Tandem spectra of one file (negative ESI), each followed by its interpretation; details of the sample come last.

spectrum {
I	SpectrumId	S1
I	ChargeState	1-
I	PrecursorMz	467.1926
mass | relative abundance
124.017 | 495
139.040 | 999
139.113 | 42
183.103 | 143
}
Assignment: C23H31O10-; most likely C23H32O10 as [M-H]-. No structure assigned. Class: Saccharolipids. (p = 0.86). CE 27.5.
Peaks:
  124.017: C6H4O3-•
  139.040: C7H7O3-
  139.113: C9H15O-
  183.103: C10H15O3-

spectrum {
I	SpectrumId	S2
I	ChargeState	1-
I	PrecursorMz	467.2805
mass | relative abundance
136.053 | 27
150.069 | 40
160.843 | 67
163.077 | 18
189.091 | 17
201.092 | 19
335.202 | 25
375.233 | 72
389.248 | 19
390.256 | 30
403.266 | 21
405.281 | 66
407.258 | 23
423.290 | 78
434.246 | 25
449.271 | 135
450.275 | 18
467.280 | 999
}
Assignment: The ion is C29H39O5-. (p = 1.00). CE 27.5.
Peaks:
  136.053: C8H8O2-•
  150.069: C9H10O2-•
  163.077: C10H11O2-
  201.092: C13H13O2-
  335.202: C23H27O2-
  375.233: C26H31O2-
  389.248: C27H33O2-
  390.256: C27H34O2-•
  403.266: C28H35O2-
  405.281: C28H37O2-
  407.258: C27H35O3-
  423.290: C28H39O3-
  434.246: C28H34O4-•
  449.271: C29H37O4-
  467.280: precursor

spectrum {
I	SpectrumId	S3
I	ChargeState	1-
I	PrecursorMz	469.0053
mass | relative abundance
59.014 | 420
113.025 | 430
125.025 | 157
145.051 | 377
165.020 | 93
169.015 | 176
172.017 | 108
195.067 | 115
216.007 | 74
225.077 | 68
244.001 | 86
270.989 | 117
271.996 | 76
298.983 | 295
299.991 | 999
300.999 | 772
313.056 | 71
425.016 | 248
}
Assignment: C21H9O13-; most likely C21H10O13 as [M-H]-. No structure assigned. (p = 0.97). CE 27.5.
Candidates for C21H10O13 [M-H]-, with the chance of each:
  Valoneic acid dilactone, O=C(O)c1cc(O)c(O)c(O)c1Oc1cc2c(=O)oc3c(O)c(O)cc4c(=O)oc(c1O)c2c34 (18%)
  O=C(O)c1cc(Oc2cc3c(=O)oc4c(O)c(O)cc5c(=O)oc(c2O)c3c45)c(O)c(O)c1O (3%)
  not listed (79%)

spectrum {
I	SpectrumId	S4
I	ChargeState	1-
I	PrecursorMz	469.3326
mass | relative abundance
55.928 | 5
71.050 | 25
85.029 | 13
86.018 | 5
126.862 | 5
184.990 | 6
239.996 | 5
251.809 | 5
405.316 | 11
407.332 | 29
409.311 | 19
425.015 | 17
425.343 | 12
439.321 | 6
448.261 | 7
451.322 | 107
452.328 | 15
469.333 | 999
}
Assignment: The ion is C30H45O4-. Class: Prenol lipids. (p = 1.00). CE 27.5.
Peaks:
  71.050: C4H7O-
  85.029: C4H5O2-
  405.316: C29H41O-
  407.332: C29H43O-
  409.311: C28H41O2-
  425.343: C29H45O2-
  439.321: C29H43O3-
  451.322: C30H43O3-
  469.333: precursor

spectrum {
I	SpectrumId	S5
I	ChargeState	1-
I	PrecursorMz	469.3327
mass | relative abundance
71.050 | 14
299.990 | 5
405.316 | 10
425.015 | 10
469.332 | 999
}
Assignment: The ion is C30H45O4-. Class: Prenol lipids. (p = 1.00). CE 27.5.
Peaks:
  71.050: C4H7O-
  405.316: C29H41O-
  469.332: precursor

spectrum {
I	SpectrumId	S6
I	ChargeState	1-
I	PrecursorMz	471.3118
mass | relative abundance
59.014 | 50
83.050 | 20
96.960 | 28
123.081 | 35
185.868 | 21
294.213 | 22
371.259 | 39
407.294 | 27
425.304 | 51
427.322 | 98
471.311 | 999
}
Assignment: The ion is C29H43O5-. (p = 0.98). CE 27.5.
Peaks:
  59.014: C2H3O2-
  83.050: C5H7O-
  123.081: C8H11O-
  371.259: C24H35O3-
  427.322: C28H43O3-
  471.311: precursor

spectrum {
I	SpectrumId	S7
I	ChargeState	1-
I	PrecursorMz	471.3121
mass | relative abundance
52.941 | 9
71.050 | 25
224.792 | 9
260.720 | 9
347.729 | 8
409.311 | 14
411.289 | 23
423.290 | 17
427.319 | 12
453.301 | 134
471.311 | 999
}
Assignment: The ion is C29H43O5-. (p = 0.99). CE 27.5.
Peaks:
  71.050: C4H7O-
  409.311: C28H41O2-
  423.290: C28H39O3-
  453.301: C29H41O4-
  471.311: precursor

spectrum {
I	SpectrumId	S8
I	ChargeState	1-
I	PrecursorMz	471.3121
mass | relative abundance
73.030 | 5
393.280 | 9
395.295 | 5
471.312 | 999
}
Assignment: The ion is C29H43O5-. (p = 0.97). CE 27.5.
Peaks:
  73.030: C3H5O2-
  393.280: C27H37O2-
  395.295: C27H39O2-
  471.312: precursor

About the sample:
Species named by the depositors: Stachyurus yunnanensis
MS platform: Q Exactive
Title: Reference metabolome of Stachyurus yunnanensis, several tissues, redundant spectra removed
